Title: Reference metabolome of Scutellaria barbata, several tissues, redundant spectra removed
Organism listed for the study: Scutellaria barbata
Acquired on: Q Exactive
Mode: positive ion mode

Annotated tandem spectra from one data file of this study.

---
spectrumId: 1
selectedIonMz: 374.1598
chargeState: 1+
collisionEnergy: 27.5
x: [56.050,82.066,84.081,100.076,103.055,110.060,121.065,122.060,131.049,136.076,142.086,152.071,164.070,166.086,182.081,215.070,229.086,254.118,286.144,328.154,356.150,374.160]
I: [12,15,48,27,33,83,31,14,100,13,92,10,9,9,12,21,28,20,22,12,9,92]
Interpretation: Ion C20H24NO6+, likely [M+H]+ of C20H23NO6; structure open.
Peak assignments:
56.050 C3H6N+
82.066 C5H8N+
84.081 C5H10N+
100.076 C5H10NO+
103.055 C8H7+
110.060 C6H8NO+
121.065 C8H9O+
122.060 C7H8NO+
131.049 C9H7O+
136.076 C8H10NO+
142.086 C7H12NO2+
152.071 C8H10NO2+
164.070 C9H10NO2+
166.086 C9H12NO2+
182.081 C9H12NO3+ loss of C11H12O3
215.070 C13H11O3+ loss of C7H13NO3
229.086 C14H13O3+ loss of C6H11NO3
254.118 C16H16NO2+ loss of C4H8O4
286.144 C17H20NO3+ loss of C3H4O3
328.154 C19H22NO4+ loss of CH2O2
356.150 C20H22NO5+ loss of H2O
374.160 C20H24NO6+ precursor

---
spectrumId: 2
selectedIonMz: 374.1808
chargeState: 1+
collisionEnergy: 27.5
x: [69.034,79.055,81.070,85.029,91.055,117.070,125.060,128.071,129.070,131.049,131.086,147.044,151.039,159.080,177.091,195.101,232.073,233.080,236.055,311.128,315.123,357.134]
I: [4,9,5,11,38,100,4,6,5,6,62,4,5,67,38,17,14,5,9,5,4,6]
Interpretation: The ion is C17H28NO8+. Class: Fatty Acyls.
Peak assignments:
69.034 C4H5O+
79.055 C6H7+
81.070 C6H9+
85.029 C4H5O2+
91.055 C7H7+
117.070 C9H9+
125.060 C7H9O2+
129.070 C10H9+
131.049 C9H7O+
131.086 C10H11+
147.044 C9H7O2+
151.039 C8H7O3+
159.080 C11H11O+
177.091 C11H13O2+ loss of C6H15NO6
195.101 C11H15O3+ loss of C6H13NO5

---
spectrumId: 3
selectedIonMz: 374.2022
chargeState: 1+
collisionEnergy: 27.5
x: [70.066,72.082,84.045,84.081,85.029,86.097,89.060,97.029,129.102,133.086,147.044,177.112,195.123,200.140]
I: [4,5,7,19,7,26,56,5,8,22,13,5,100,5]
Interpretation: The ion is C14H32NO10+. Class: Organooxygen compounds.
Peak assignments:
85.029 C4H5O2+
89.060 C4H9O2+
97.029 C5H5O2+
133.086 C6H13O3+
147.044 C9H7O2+
177.112 C8H17O4+ loss of C6H15NO6
195.123 C8H19O5+ loss of C6H13NO5

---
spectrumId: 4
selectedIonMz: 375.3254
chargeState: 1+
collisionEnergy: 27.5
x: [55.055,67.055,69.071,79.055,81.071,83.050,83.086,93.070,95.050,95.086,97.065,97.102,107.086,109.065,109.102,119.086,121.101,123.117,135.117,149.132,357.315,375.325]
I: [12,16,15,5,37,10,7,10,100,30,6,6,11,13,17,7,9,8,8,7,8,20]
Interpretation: The ion is C25H43O2+.
Peak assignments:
55.055 C4H7+
67.055 C5H7+
69.071 C5H9+
79.055 C6H7+
81.071 C6H9+
83.050 C5H7O+
83.086 C6H11+
93.070 C7H9+
95.050 C6H7O+
95.086 C7H11+
97.065 C6H9O+
97.102 C7H13+
107.086 C8H11+
109.065 C7H9O+
109.102 C8H13+
119.086 C9H11+
121.101 C9H13+
123.117 C9H15+
135.117 C10H15+
149.132 C11H17+
357.315 C25H41O+ loss of H2O
375.325 C25H43O2+ precursor

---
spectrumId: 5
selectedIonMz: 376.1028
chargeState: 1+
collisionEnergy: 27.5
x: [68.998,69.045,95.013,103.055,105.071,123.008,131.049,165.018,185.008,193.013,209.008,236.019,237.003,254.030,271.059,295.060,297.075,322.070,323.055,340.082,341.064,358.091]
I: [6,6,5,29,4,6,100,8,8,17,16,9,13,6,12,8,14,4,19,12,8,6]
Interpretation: Ion C18H18NO8+, likely [M+H]+ of C18H17NO8; structure open.
Peak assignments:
68.998 C3HO2+
95.013 C5H3O2+
103.055 C8H7+
105.071 C8H9+
131.049 C9H7O+
165.018 C8H5O4+
185.008 C7H5O6+ loss of C11H13NO2
193.013 C9H5O5+ loss of C9H13NO3
209.008 C9H5O6+ loss of C9H13NO2
236.019 C10H6NO6+ loss of C8H12O2
254.030 C10H8NO7+ loss of C8H10O
271.059 C15H11O5+ loss of C3H7NO3
295.060 C17H11O5+ loss of CH7NO3
297.075 C17H13O5+ loss of CH5NO3
322.070 C18H12NO5+ loss of 3 H2O
323.055 C18H11O6+ loss of 2 H2O + NH3
340.082 C18H14NO6+ loss of 2 H2O
358.091 C18H16NO7+ loss of H2O

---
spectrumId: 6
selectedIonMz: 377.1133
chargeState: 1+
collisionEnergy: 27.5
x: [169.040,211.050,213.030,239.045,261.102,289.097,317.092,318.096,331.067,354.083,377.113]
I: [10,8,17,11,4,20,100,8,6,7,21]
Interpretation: Ion C21H17N2O5+, likely [M+H]+ of C21H16N2O5; structure open.
Peak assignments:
211.050 C12H7N2O2+ loss of C9H10O3
239.045 C13H7N2O3+ loss of C8H10O2
261.102 C17H13N2O+ loss of C4H4O4
289.097 C18H13N2O2+ loss of C3H4O3
317.092 C19H13N2O3+ loss of C2H4O2
377.113 C21H17N2O5+ precursor

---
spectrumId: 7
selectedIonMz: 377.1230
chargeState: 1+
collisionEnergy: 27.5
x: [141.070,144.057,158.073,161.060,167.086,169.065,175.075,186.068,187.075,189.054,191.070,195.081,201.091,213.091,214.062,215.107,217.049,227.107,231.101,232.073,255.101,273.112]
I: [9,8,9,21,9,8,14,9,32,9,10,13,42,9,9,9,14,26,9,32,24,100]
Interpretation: Ion C19H21O8+, likely [M+H]+ of C19H20O8; structure open.
Peak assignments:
141.070 C11H9+
161.060 C10H9O2+
167.086 C13H11+
169.065 C12H9O+
175.075 C11H11O2+
187.075 C12H11O2+ loss of C7H10O6
189.054 C11H9O3+ loss of C8H12O5
191.070 C11H11O3+ loss of C8H10O5
195.081 C14H11O+ loss of C5H10O7
201.091 C13H13O2+ loss of C6H8O6
213.091 C14H13O2+ loss of C5H8O6
215.107 C14H15O2+ loss of C5H6O6
217.049 C12H9O4+ loss of C7H12O4
227.107 C15H15O2+ loss of C4H6O6
231.101 C14H15O3+ loss of C5H6O5
232.073 C13H12O4+•
255.101 C16H15O3+ loss of C3H6O5
273.112 C16H17O4+ loss of C3H4O4

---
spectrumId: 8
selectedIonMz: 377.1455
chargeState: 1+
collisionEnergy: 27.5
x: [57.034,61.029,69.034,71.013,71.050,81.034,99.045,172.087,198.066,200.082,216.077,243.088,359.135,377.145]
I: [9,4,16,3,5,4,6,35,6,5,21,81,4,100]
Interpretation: Level 2: Riboflavin | C17H20N4O6 | [M+H]+ | Cc1cc2nc3c(=O)[nH]c(=O)nc-3n(CC(O)C(O)C(O)CO)c2cc1C. Class: Organoheterocyclic compounds / Pteridines and derivatives.
Peak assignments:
57.034 C3H5O+
61.029 C2H5O2+
69.034 C4H5O+
71.013 C3H3O2+
71.050 C4H7O+
81.034 C5H5O+
99.045 C5H7O2+
172.087 C10H10N3+
198.066 C11H8N3O+ loss of C6H13NO5
200.082 C11H10N3O+ loss of C6H11NO5
216.077 C11H10N3O2+ loss of C6H11NO4
359.135 C17H19N4O5+ loss of H2O
377.145 C17H21N4O6+ precursor

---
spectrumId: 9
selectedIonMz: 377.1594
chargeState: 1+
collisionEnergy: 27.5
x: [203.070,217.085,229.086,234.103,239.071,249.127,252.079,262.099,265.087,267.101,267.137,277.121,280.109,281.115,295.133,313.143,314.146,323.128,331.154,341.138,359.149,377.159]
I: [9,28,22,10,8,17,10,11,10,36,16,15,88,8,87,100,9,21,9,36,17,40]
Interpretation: Ion C20H25O7+, likely [M+H]+ of C20H24O7; structure open.
Peak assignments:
203.070 C12H11O3+ loss of C8H14O4
217.085 C13H13O3+ loss of C7H12O4
229.086 C14H13O3+ loss of C6H12O4
249.127 C18H17O+ loss of C2H8O6
262.099 C18H14O2+•
265.087 C17H13O3+ loss of C3H12O4
267.101 C17H15O3+ loss of C3H10O4
267.137 C18H19O2+ loss of C2H6O5
280.109 C18H16O3+•
295.133 C19H19O3+ loss of CH6O4
313.143 C19H21O4+ loss of CH2O2 + H2O
323.128 C20H19O4+ loss of 3 H2O
331.154 C19H23O5+ loss of CH2O2
341.138 C20H21O5+ loss of 2 H2O
359.149 C20H23O6+ loss of H2O
377.159 C20H25O7+ precursor

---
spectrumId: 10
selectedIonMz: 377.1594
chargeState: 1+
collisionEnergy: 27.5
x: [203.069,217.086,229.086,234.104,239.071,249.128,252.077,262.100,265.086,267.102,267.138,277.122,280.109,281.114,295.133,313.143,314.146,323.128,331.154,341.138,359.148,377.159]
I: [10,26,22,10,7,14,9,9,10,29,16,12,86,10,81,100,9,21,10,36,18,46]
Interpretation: Ion C20H25O7+, likely [M+H]+ of C20H24O7; structure open.
Peak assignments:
217.086 C13H13O3+ loss of C7H12O4
229.086 C14H13O3+ loss of C6H12O4
234.104 C17H14O+•
249.128 C18H17O+ loss of C2H8O6
265.086 C17H13O3+ loss of C3H12O4
267.102 C17H15O3+ loss of C3H10O4
267.138 C18H19O2+ loss of C2H6O5
277.122 C19H17O2+ loss of CH8O5
280.109 C18H16O3+•
295.133 C19H19O3+ loss of CH6O4
313.143 C19H21O4+ loss of CH2O2 + H2O
323.128 C20H19O4+ loss of 3 H2O
331.154 C19H23O5+ loss of CH2O2
341.138 C20H21O5+ loss of 2 H2O
359.148 C20H23O6+ loss of H2O
377.159 C20H25O7+ precursor

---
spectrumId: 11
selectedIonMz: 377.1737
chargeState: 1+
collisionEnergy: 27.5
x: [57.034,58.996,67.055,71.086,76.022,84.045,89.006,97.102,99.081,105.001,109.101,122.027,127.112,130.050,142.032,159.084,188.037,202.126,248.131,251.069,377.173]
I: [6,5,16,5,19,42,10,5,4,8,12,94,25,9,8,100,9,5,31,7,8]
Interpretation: Ion C16H29N2O6S+, likely [M+H]+ of C16H28N2O6S; structure open. Class: Carboxylic acids and derivatives.
Chance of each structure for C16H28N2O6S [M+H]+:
CCCCCC(=O)CCSCC(NC(=O)CCC(N)C(=O)O)C(=O)O (in silico), p=22%
none of these, p=78%
Peak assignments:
57.034 C3H5O+
58.996 C2H3S+
67.055 C5H7+
71.086 C5H11+
76.022 C2H6NS+
84.045 C4H6NO+
89.006 C3H5OS+
97.102 C7H13+
99.081 C6H11O+
105.001 C3H5O2S+
109.101 C8H13+
122.027 C3H8NO2S+
127.112 C8H15O+
130.050 C5H8NO3+
142.032 C6H8NOS+
159.084 C8H15OS+
188.037 C7H10NO3S+ loss of C9H19NO3
202.126 C10H20NOS+ loss of C6H9NO5
248.131 C11H22NO3S+ loss of C5H7NO3
377.173 C16H29N2O6S+ precursor

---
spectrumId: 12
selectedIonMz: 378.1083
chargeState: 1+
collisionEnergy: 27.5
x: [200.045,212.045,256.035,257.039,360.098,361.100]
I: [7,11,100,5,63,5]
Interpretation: Ion C20H16N3O5+, likely [M+H]+ of C20H15N3O5; structure open.
Peak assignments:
200.045 C10H6N3O2+ loss of C10H10O3
212.045 C11H6N3O2+ loss of C9H10O3
360.098 C20H14N3O4+ loss of H2O

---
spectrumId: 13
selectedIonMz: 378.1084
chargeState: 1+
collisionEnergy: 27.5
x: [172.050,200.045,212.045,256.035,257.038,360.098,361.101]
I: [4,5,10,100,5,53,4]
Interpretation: Ion C20H16N3O5+, likely [M+H]+ of C20H15N3O5; structure open.
Peak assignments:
172.050 C9H6N3O+
200.045 C10H6N3O2+ loss of C10H10O3
212.045 C11H6N3O2+ loss of C9H10O3
360.098 C20H14N3O4+ loss of H2O

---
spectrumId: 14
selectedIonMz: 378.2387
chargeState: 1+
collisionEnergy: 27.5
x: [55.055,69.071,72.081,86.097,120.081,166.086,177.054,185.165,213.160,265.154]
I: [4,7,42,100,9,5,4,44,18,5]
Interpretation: Ion C20H32N3O4+, likely [M+H]+ of C20H31N3O4; structure open. Class: Polypeptides.
Chance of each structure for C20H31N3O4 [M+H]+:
Ile-Val-Phe, CCC(C)C(N)C(=O)NC(C(=O)NC(Cc1ccccc1)C(=O)O)C(C)C, p=44%
Leu-Val-Phe, CC(C)CC(N)C(=O)NC(C(=O)NC(Cc1ccccc1)C(=O)O)C(C)C, p=4%
Val-Ile-Phe, CCC(C)C(NC(=O)C(N)C(C)C)C(=O)NC(Cc1ccccc1)C(=O)O, p=3%
none of these, p=49%
Peak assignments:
55.055 C4H7+
69.071 C5H9+
72.081 C4H10N+
86.097 C5H12N+
120.081 C8H10N+
166.086 C9H12NO2+
177.054 C10H9O3+
185.165 C10H21N2O+ loss of C10H11NO3
213.160 C11H21N2O2+ loss of C9H11NO2

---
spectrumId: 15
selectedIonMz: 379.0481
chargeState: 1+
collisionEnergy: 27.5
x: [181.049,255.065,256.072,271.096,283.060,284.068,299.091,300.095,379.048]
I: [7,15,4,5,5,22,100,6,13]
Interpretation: Ion C17H15O8S+, likely [M+H]+ of C17H14O8S; structure open.
Peak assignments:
181.049 C9H9O4+ loss of C8H6O4S
255.065 C15H11O4+ loss of C2H4O4S
271.096 C16H15O4+ loss of CO4S
283.060 C16H11O5+ loss of CH4O3S
284.068 C16H12O5+•
299.091 C17H15O5+ loss of SO3
379.048 C17H15O8S+ precursor

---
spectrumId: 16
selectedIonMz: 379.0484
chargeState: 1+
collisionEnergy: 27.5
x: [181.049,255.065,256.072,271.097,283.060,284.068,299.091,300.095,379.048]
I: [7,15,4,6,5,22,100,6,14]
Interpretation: Ion C17H15O8S+, likely [M+H]+ of C17H14O8S; structure open.
Peak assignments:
181.049 C9H9O4+ loss of C8H6O4S
255.065 C15H11O4+ loss of C2H4O4S
271.097 C16H15O4+ loss of CO4S
283.060 C16H11O5+ loss of CH4O3S
284.068 C16H12O5+•
299.091 C17H15O5+ loss of SO3
379.048 C17H15O8S+ precursor

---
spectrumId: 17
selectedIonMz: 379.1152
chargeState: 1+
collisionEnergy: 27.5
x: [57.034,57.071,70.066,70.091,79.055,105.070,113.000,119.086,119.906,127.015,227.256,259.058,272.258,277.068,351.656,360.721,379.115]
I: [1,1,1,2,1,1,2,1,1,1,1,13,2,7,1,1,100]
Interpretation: The ion is C20H20NaO6+.
Peak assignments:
57.034 C3H5O+
57.071 C4H9+
79.055 C6H7+
105.070 C8H9+
119.086 C9H11+
127.015 C7H4NaO+
259.058 C12H12NaO5+ loss of C8H8O
277.068 C12H14NaO6+ loss of C8H6
379.115 C20H20NaO6+ precursor

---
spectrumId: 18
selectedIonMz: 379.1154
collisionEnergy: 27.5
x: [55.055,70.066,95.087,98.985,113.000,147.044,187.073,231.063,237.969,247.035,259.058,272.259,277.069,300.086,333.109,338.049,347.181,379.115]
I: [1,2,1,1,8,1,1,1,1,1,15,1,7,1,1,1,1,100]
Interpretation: No annotation.

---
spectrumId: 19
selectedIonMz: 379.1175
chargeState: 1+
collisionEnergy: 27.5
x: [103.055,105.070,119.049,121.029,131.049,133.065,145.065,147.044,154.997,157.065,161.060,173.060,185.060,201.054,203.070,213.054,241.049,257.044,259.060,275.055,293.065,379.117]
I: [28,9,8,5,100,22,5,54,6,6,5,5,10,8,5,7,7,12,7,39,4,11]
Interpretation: Ion formula probably C22H19O6+.
Peak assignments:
103.055 C8H7+
105.070 C8H9+
119.049 C8H7O+
121.029 C7H5O2+
131.049 C9H7O+
133.065 C9H9O+
145.065 C10H9O+
147.044 C9H7O2+
157.065 C11H9O+
161.060 C10H9O2+
173.060 C11H9O2+
185.060 C12H9O2+ loss of C10H10O4
201.054 C12H9O3+ loss of C10H10O3
203.070 C12H11O3+ loss of C10H8O3
213.054 C13H9O3+ loss of C9H10O3
241.049 C14H9O4+ loss of C8H10O2
257.044 C14H9O5+ loss of C8H10O
259.060 C14H11O5+ loss of C8H8O
275.055 C14H11O6+ loss of C8H8
379.117 C22H19O6+ precursor

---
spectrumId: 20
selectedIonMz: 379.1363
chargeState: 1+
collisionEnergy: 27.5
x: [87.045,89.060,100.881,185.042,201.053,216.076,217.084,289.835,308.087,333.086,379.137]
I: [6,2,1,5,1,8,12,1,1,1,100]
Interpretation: Ion C17H24NaO8+, likely [M+Na]+ of C17H24O8; structure open. Class: Organooxygen compounds.
Chance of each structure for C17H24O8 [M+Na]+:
Acantrifoside E, CC=Cc1cc(OC)c(OC2OC(CO)C(O)C(O)C2O)c(OC)c1, p=44%
none of these, p=56%
Peak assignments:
87.045 C4H7O2+
89.060 C4H9O2+
185.042 C6H10NaO5+ loss of C11H14O3
201.053 C10H10NaO3+ loss of C7H14O5
216.076 C11H13NaO3+•
217.084 C11H14NaO3+ loss of C6H10O5
379.137 C17H24NaO8+ precursor

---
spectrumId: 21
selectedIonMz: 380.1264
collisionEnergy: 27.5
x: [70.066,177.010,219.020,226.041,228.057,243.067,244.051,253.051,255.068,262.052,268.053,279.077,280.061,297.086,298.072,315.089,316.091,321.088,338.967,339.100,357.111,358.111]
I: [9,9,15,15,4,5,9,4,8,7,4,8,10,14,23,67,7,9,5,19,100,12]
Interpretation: Unknown.

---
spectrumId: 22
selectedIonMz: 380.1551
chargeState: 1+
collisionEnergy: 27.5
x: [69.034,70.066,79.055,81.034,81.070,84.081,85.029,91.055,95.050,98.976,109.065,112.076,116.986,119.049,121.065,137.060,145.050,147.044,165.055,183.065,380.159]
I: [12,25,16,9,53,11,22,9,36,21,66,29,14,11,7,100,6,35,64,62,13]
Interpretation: The ion is C15H26NO10+.
Peak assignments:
69.034 C4H5O+
79.055 C6H7+
81.034 C5H5O+
81.070 C6H9+
85.029 C4H5O2+
91.055 C7H7+
95.050 C6H7O+
109.065 C7H9O+
119.049 C8H7O+
121.065 C8H9O+
137.060 C8H9O2+
145.050 C6H9O4+
147.044 C9H7O2+
165.055 C9H9O3+
183.065 C9H11O4+ loss of C6H15NO6
380.159 C15H26NO10+ precursor

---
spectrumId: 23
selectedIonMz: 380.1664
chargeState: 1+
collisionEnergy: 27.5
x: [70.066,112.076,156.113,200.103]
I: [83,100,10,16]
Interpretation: Kasugamycin, C14H25N3O9, [M+H]+, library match (level 2). SMILES CC1OC(OC2C(O)C(O)C(O)C(O)C2O)C(N)CC1N=C(N)C(=O)O.
Peak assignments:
70.066 C4H8N+
112.076 C6H10NO+
156.113 C7H14N3O+
200.103 C8H14N3O3+ from *C1OC(C)C(N=C(N)C(=O)O)CC1N

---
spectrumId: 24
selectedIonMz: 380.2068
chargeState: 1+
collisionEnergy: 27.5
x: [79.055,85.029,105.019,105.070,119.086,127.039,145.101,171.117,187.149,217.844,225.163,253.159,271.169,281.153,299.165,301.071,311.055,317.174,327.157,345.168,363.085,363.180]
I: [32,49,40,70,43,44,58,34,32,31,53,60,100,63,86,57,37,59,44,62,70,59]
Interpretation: The ion is C20H30NO6+.
Peak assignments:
79.055 C6H7+
85.029 C4H5O2+
105.019 C3H5O4+
105.070 C8H9+
119.086 C9H11+
127.039 C6H7O3+
145.101 C11H13+
171.117 C13H15+
187.149 C14H19+ loss of C6H11NO6
253.159 C18H21O+ loss of C2H9NO5
271.169 C18H23O2+ loss of C2H7NO4
281.153 C19H21O2+ loss of CH9NO4
299.165 C19H23O3+ loss of CH7NO3
363.180 C20H27O6+ loss of NH3

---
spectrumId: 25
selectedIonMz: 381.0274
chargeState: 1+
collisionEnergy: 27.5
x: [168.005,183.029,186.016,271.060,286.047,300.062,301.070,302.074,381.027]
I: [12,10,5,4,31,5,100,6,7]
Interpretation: Ion C16H13O9S+, likely [M+H]+ of C16H12O9S; structure open.
Peak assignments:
168.005 C7H4O5+•
183.029 C8H7O5+ loss of C8H6O4S
271.060 C15H11O5+ loss of CH2O4S
286.047 C15H10O6+•
301.070 C16H13O6+ loss of SO3
381.027 C16H13O9S+ precursor
